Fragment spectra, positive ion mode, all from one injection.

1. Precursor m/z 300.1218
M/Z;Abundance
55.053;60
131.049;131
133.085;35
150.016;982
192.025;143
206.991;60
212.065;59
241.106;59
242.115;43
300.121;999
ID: C15H19NNaO4+; most likely C15H19NO4 as [M+Na]+. No structure assigned. tR 4.5 min.
Fragment ions: 300.121 = C15H19NNaO4+ (precursor); 212.065 = C11H11NNaO2+ (C4H8O2 lost); 192.025 = C7H7NNaO4+ (C8H12 lost); 150.016 = C5H5NNaO3+ (C10H14O lost); 131.049 = C9H7O+ (C6H12NNaO3 lost); 55.053 = C4H7+

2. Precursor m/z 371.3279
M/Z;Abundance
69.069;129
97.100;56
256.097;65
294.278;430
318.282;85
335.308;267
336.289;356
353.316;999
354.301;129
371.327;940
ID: The ion is C21H43N2O3+. tR 5.7 min.
Fragment ions: 371.327 = C21H43N2O3+ (precursor); 354.301 = C21H40NO3+ (NH3 lost); 353.316 = C21H41N2O2+ (H2O lost); 336.289 = C21H38NO2+ (H2O + NH3 lost); 294.278 = C19H36NO+ (C2H7NO2 lost); 97.100 = C7H13+; 69.069 = C5H9+

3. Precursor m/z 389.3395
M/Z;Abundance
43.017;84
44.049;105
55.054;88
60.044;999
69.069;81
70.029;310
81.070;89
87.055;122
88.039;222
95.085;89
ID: C21H45N2O4+; most likely C21H44N2O4 as [M+H]+. No structure assigned. tR 5.2 min.
Fragment ions: 95.085 = C7H11+; 88.039 = C3H6NO2+; 87.055 = C3H7N2O+; 81.070 = C6H9+; 70.029 = C3H4NO+; 69.069 = C5H9+; 60.044 = C2H6NO+; 55.054 = C4H7+; 44.049 = C2H6N+; 43.017 = C2H3O+

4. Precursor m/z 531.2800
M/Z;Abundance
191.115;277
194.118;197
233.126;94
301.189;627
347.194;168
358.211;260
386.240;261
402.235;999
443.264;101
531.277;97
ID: C25H40N4NaO7+; most likely C25H40N4O7 as [M+Na]+. No structure assigned. Likely class: Carboxylic acids and derivatives. tR 4.7 min.
Fragment ions: 531.277 = C25H40N4NaO7+ (precursor); 402.235 = C20H33N3NaO4+ (C5H7NO3 lost); 194.118 = C11H16NO2+

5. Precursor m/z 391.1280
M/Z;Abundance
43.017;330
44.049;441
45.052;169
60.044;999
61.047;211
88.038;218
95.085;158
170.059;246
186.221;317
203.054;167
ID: C20H20N2NaO5+; most likely C20H20N2O5 as [M+Na]+. No structure assigned. Another ion of the same compound would help confirm this. tR 5.3 min.
Fragment ions: 170.059 = C11H8NO+; 95.085 = C7H11+; 88.038 = C3H6NO2+; 60.044 = C2H6NO+; 44.049 = C2H6N+; 43.017 = C2H3O+

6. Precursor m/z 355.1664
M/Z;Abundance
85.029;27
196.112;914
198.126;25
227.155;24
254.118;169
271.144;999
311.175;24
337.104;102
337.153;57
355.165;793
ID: C20H23N2O4+; most likely C20H22N2O4 as [M+H]+. No structure assigned. tR 5.2 min.
Fragment ions: 355.165 = C20H23N2O4+ (precursor); 337.153 = C20H21N2O3+ (H2O lost); 271.144 = C16H19N2O2+ (C4H4O2 lost); 254.118 = C16H16NO2+ (C4H7NO2 lost); 196.112 = C14H14N+ (C6H9NO4 lost)

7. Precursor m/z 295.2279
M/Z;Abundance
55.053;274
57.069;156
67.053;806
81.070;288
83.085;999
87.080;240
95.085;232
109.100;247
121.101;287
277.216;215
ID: The ion is C18H31O3+. tR 5.6 min.
Fragment ions: 277.216 = C18H29O2+ (H2O lost); 121.101 = C9H13+ (C9H18O3 lost); 109.100 = C8H13+ (C10H18O3 lost); 95.085 = C7H11+; 87.080 = C5H11O+; 83.085 = C6H11+; 81.070 = C6H9+; 67.053 = C5H7+; 57.069 = C4H9+; 55.053 = C4H7+

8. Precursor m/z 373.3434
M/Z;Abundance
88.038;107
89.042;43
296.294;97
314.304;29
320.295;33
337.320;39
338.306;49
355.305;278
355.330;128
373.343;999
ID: C21H45N2O3+; most likely C21H44N2O3 as [M+H]+. No structure assigned. tR 5.6 min.
Fragment ions: 373.343 = C21H45N2O3+ (precursor); 355.330 = C21H43N2O2+ (H2O lost); 338.306 = C21H40NO2+ (H2O + NH3 lost); 337.320 = C21H41N2O+ (2 H2O lost); 320.295 = C21H38NO+ (2 H2O + NH3 lost); 314.304 = C19H40NO2+ (C2H5NO lost); 296.294 = C19H38NO+ (C2H7NO2 lost); 88.038 = C3H6NO2+

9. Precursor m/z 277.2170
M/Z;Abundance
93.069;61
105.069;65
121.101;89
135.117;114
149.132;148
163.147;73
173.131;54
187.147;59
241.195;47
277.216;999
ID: The ion is C18H29O2+. tR 5.4 min.
Fragment ions: 277.216 = C18H29O2+ (precursor); 241.195 = C18H25+ (2 H2O lost); 187.147 = C14H19+ (C4H10O2 lost); 173.131 = C13H17+ (C5H12O2 lost); 163.147 = C12H19+ (C6H10O2 lost); 149.132 = C11H17+ (C7H12O2 lost); 135.117 = C10H15+ (C8H14O2 lost); 121.101 = C9H13+ (C9H16O2 lost); 105.069 = C8H9+ (C10H20O2 lost); 93.069 = C7H9+ (C11H20O2 lost)

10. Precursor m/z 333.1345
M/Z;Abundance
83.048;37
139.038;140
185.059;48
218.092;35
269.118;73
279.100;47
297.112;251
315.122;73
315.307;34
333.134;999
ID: C18H21O6+; most likely C18H20O6 as [M+H]+. No structure assigned. tR 5.3 min.
Fragment ions: 333.134 = C18H21O6+ (precursor); 315.122 = C18H19O5+ (H2O lost); 297.112 = C18H17O4+ (2 H2O lost); 279.100 = C18H15O3+ (3 H2O lost); 269.118 = C17H17O3+ (CH2O2 + H2O lost); 185.059 = C12H9O2+ (C6H12O4 lost); 139.038 = C7H7O3+ (C11H14O3 lost); 83.048 = C5H7O+

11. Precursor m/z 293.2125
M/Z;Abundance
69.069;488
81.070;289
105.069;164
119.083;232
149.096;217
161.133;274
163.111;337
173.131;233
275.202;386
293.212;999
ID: The ion is C18H29O3+. tR 4.6 min.
Fragment ions: 293.212 = C18H29O3+ (precursor); 275.202 = C18H27O2+ (H2O lost); 173.131 = C13H17+ (C5H12O3 lost); 163.111 = C11H15O+ (C7H14O2 lost); 161.133 = C12H17+ (C6H12O3 lost); 149.096 = C10H13O+ (C8H16O2 lost); 105.069 = C8H9+ (C10H20O3 lost); 81.070 = C6H9+; 69.069 = C5H9+
Ranked candidates for C18H28O3 [M+H]+: 0.06 FA 18:4+1O, CCC=CCC1C(=O)C=CC1CCCCCCCC(=O)O; 0.94 not listed

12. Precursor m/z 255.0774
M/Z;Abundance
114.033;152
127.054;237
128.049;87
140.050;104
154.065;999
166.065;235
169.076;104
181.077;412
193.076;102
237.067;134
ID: The ion is C14H11N2O3+. tR 4.4 min.
Fragment ions: 237.067 = C14H9N2O2+ (H2O lost); 193.076 = C13H9N2+ (CH2O3 lost); 181.077 = C12H9N2+ (C2H2O3 lost); 169.076 = C11H9N2+ (C3H2O3 lost); 166.065 = C12H8N+ (C2H3NO3 lost); 154.065 = C11H8N+ (C3H3NO3 lost); 140.050 = C10H6N+ (C4H5NO3 lost); 128.049 = C9H6N+ (C5H5NO3 lost); 127.054 = C10H7+ (C4H4N2O3 lost)

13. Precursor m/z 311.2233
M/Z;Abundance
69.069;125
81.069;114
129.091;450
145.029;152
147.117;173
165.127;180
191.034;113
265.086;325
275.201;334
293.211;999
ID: Best ion formula, uncertain: C18H31O4+. tR 4.9 min.
Fragment ions: 293.211 = C18H29O3+ (H2O lost); 275.201 = C18H27O2+ (2 H2O lost); 165.127 = C11H17O+ (C7H14O3 lost); 147.117 = C11H15+ (C7H16O4 lost); 129.091 = C7H13O2+ (C11H18O2 lost); 81.069 = C6H9+; 69.069 = C5H9+

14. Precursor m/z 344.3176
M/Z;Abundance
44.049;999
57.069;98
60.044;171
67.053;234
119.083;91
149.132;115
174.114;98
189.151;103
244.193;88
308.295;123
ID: C20H42NO3+; most likely C20H41NO3 as [M+H]+. No structure assigned. tR 5.7 min.
Fragment ions: 308.295 = C20H38NO+ (2 H2O lost); 149.132 = C11H17+ (C9H25NO3 lost); 67.053 = C5H7+; 60.044 = C2H6NO+; 57.069 = C4H9+; 44.049 = C2H6N+

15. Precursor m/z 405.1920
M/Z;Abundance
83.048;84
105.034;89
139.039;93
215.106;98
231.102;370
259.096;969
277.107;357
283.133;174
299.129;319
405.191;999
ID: Tentative: Asteltoxin C (C22H28O7, [M+H]+), COc1cc(=O)oc(C=CC=CC=CC2OC3OC(C)C(C)(O)C3(C)C2O)c1C, or a close isomer. Belongs to Organoheterocyclic compounds / Furofurans. tR 5.2 min.
Fragment ions: 405.191 = C22H29O7+ (precursor); 299.129 = C18H19O4+ (C4H10O3 lost); 283.133 = C18H19O3+ (C4H10O4 lost); 277.107 = C15H17O5+ (C7H12O2 lost); 259.096 = C15H15O4+ (C7H14O3 lost); 231.102 = C14H15O3+ (C8H14O4 lost); 215.106 = C14H15O2+ (C8H14O5 lost); 139.039 = C7H7O3+

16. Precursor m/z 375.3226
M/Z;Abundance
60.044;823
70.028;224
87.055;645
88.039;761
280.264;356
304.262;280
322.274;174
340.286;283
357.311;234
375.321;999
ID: C20H43N2O4+; most likely C20H42N2O4 as [M+H]+. No structure assigned. tR 4.9 min.
Fragment ions: 375.321 = C20H43N2O4+ (precursor); 357.311 = C20H41N2O3+ (H2O lost); 340.286 = C20H38NO3+ (H2O + NH3 lost); 322.274 = C20H36NO2+ (2 H2O + NH3 lost); 304.262 = C20H34NO+ (H9NO3 lost); 280.264 = C18H34NO+ (C2H9NO3 lost); 88.039 = C3H6NO2+; 87.055 = C3H7N2O+; 70.028 = C3H4NO+; 60.044 = C2H6NO+

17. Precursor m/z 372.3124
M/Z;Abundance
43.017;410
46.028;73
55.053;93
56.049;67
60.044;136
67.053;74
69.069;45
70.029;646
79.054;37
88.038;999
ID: The ion is C21H42NO4+. tR 5.5 min.
Fragment ions: 88.038 = C3H6NO2+; 70.029 = C3H4NO+; 69.069 = C5H9+; 67.053 = C5H7+; 60.044 = C2H6NO+; 56.049 = C3H6N+; 55.053 = C4H7+; 46.028 = CH4NO+; 43.017 = C2H3O+

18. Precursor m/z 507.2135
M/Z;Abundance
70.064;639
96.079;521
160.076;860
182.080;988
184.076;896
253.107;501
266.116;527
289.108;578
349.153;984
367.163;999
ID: Unassigned. tR 4.3 min.

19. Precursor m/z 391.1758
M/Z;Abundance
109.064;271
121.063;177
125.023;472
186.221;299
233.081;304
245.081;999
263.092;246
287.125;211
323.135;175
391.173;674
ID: C21H27O7+; most likely C21H26O7 as [M+H]+. No structure assigned. tR 4.6 min.
Fragment ions: 391.173 = C21H27O7+ (precursor); 287.125 = C17H19O4+ (C4H8O3 lost); 263.092 = C14H15O5+ (C7H12O2 lost); 245.081 = C14H13O4+ (C7H14O3 lost); 233.081 = C13H13O4+ (C8H14O3 lost); 125.023 = C6H5O3+; 121.063 = C8H9O+; 109.064 = C7H9O+
Ranked candidates for C21H26O7 [M+H]+: 0.10 Cc1c(O)cc(=O)oc1C=CC=CC=CC1OC2OC(C)C(C)(O)C2(C)C1O (in silico); 0.10 COc1cc(C=CC=CC=CC2OC3OC(C)C(C)(O)C3(C)C2O)oc(=O)c1 (in silico); 0.80 not listed

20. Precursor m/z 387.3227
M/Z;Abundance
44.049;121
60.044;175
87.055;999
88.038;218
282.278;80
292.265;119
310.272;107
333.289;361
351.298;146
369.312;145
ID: C21H43N2O4+; most likely C21H42N2O4 as [M+H]+. No structure assigned. tR 4.9 min.
Fragment ions: 369.312 = C21H41N2O3+ (H2O lost); 351.298 = C21H39N2O2+ (2 H2O lost); 333.289 = C21H37N2O+ (3 H2O lost); 310.272 = C19H36NO2+ (C2H7NO2 lost); 292.265 = C19H34NO+ (C2H9NO3 lost); 282.278 = C18H36NO+ (C3H7NO3 lost); 88.038 = C3H6NO2+; 87.055 = C3H7N2O+; 60.044 = C2H6NO+; 44.049 = C2H6N+

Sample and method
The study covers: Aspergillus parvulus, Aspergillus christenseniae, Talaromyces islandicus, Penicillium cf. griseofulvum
Acquired on: 6545 Q-TOF LC/MS
Study: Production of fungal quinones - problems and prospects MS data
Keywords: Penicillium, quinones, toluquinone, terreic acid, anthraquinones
